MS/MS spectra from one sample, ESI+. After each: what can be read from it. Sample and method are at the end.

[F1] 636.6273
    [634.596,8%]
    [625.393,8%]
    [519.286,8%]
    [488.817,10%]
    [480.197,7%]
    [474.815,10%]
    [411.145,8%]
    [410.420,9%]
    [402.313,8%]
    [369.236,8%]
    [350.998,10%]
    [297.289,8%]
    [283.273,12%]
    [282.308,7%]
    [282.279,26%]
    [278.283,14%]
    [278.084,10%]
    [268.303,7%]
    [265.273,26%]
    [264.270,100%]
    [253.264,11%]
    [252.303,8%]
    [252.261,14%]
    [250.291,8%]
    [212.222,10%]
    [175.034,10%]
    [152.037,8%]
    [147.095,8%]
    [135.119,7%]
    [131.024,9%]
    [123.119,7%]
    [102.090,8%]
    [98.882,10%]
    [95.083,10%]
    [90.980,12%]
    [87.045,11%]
Fragments are those of a ceramide. Mass fits Cer 18:1;O2/23:0, C41H81NO3, as [M+H]+. Retention time: 11.0 min.
Peaks:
87.045 = C4H7O2+
102.090 = C5H12NO+
264.270 = C18H34N+
278.283 = C19H36N+
282.279 = C18H36NO+

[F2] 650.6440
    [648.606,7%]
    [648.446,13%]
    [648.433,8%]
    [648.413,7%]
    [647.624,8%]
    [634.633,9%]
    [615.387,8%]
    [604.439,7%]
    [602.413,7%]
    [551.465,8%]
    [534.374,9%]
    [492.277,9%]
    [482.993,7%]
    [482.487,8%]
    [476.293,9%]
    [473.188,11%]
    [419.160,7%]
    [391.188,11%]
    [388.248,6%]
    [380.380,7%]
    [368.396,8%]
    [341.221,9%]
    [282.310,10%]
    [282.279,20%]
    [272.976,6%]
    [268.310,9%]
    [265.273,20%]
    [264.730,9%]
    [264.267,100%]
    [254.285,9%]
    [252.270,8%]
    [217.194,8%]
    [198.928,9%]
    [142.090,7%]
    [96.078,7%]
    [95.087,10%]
Fragments are those of a ceramide. Mass fits Cer 18:1;O2/24:0, C42H83NO3, as [M+H]+. Retention time: 10.8 min.
Peaks:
95.087 = C7H11+
217.194 = C16H25+
252.270 = C17H34N+
254.285 = C17H36N+
264.267 = C18H34N+
282.279 = C18H36NO+

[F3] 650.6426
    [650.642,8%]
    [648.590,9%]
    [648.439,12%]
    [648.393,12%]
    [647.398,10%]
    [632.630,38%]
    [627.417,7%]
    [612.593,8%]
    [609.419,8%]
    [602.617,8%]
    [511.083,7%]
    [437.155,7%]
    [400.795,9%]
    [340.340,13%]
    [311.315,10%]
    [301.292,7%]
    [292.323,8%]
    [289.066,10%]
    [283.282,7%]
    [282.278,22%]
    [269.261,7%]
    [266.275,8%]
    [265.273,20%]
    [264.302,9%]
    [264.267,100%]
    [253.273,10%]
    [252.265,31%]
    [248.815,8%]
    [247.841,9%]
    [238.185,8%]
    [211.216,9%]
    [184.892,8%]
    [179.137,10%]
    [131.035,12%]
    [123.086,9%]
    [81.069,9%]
[M+H]+ of Cer 18:1;O2/24:0, C42H83NO3 (rule-based lipid annotation). Retention time: 9.7 min.
Peaks:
81.069 = C6H9+
264.267 = C18H34N+
282.278 = C18H36NO+
632.630 = C42H82NO2+
650.642 = C42H84NO3+ (precursor)

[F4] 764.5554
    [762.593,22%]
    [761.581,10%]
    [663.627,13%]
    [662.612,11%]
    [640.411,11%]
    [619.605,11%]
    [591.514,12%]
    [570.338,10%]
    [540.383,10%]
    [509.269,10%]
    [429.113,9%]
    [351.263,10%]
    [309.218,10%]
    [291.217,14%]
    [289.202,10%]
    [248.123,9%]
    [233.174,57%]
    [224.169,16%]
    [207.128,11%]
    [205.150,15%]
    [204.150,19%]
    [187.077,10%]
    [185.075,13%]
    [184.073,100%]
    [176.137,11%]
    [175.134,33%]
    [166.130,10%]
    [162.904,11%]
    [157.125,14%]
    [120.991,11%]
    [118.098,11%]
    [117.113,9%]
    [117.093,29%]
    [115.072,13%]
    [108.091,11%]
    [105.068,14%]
Lipid: PC O-36:6 (C44H78NO7P, [M+H]+). Only the total of carbons and double bonds is known. Retention time: 9.9 min.
Peaks:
175.134 = C9H19O3+
184.073 = C5H15NO4P+
187.077 = C12H11O2+
233.174 = C12H25O4+
309.218 = C15H34O4P+
509.269 = C27H42O7P+
540.383 = C30H55NO5P+
619.605 = C41H79O3+

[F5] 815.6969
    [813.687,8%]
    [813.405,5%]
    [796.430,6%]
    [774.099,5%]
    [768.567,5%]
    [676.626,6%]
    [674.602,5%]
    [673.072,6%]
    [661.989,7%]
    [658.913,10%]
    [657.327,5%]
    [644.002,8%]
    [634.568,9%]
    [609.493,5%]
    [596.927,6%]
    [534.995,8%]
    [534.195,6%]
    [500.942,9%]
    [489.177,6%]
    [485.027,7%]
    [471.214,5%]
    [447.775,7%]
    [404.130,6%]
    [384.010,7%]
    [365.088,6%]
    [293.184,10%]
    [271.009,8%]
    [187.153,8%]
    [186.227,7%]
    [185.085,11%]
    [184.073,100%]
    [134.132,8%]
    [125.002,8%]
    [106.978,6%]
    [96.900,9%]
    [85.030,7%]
[M+H]+ of SM 42:1;O2, C47H95N2O6P (rule-based lipid annotation). Retention time: 7.7 min.
Peaks:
184.073 = C5H15NO4P+
609.493 = C32H70N2O6P+

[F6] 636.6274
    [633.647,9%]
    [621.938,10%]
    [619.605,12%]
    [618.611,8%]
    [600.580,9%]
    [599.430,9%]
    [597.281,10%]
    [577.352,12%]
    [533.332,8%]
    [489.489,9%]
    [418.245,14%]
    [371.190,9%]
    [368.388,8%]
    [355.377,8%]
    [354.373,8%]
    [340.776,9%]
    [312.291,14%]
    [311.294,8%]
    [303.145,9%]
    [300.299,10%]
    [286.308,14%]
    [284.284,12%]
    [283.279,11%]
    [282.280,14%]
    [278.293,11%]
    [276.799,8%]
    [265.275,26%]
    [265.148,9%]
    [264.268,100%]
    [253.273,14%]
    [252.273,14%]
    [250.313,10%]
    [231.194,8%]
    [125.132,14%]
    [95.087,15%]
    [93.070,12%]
ceramide; Cer 18:1;O2/23:0; C41H81NO3; [M+H]+. Double-bond positions are not determined. Retention time: 10.3 min.
Peaks:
93.070 = C7H9+
95.087 = C7H11+
125.132 = C9H17+
231.194 = C13H27O3+
264.268 = C18H34N+
282.280 = C18H36NO+
286.308 = C18H40NO+
311.294 = C20H39O2+
312.291 = C19H38NO2+
354.373 = C23H48NO+
368.388 = C24H50NO+
619.605 = C41H79O3+

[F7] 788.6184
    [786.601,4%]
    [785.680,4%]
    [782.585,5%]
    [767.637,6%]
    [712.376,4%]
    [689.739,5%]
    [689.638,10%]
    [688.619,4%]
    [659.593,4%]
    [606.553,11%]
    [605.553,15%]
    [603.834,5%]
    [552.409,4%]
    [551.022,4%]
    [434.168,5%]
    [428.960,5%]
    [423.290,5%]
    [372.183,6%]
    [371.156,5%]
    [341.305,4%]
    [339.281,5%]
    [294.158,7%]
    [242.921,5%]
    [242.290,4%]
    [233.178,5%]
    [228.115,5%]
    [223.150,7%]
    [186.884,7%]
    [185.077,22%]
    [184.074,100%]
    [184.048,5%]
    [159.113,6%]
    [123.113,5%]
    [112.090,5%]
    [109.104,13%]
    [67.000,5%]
phosphatidylcholine; PC 36:1; C44H86NO8P; [M+H]+. Retention time: 9.0 min.
Peaks:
184.074 = C5H15NO4P+
223.150 = C17H19+
341.305 = C21H41O3+
688.619 = C44H82NO4+

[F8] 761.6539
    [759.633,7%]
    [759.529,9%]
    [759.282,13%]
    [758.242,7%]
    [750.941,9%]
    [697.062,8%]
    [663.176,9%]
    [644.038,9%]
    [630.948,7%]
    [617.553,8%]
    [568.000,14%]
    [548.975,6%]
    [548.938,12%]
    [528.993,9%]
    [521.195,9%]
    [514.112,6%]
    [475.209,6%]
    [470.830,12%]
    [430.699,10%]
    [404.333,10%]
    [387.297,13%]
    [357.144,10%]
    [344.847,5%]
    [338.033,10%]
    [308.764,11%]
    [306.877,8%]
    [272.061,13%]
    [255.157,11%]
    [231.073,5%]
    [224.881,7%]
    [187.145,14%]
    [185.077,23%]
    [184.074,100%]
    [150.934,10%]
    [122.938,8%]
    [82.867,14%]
[M+H]+ of SM 38:0;O2, C43H89N2O6P (rule-based lipid annotation). Sum composition; the individual chains are not resolved. Retention time: 7.3 min.
Peaks:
187.145 = C9H19N2O2+
231.073 = C5H16N2O6P+
404.333 = C29H42N+

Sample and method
Instrument: maXis
Study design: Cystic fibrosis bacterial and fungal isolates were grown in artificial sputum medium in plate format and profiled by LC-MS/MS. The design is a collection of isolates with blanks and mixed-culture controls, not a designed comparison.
Run details: run type: blank
Study: CF Strains ASM Media
MassIVE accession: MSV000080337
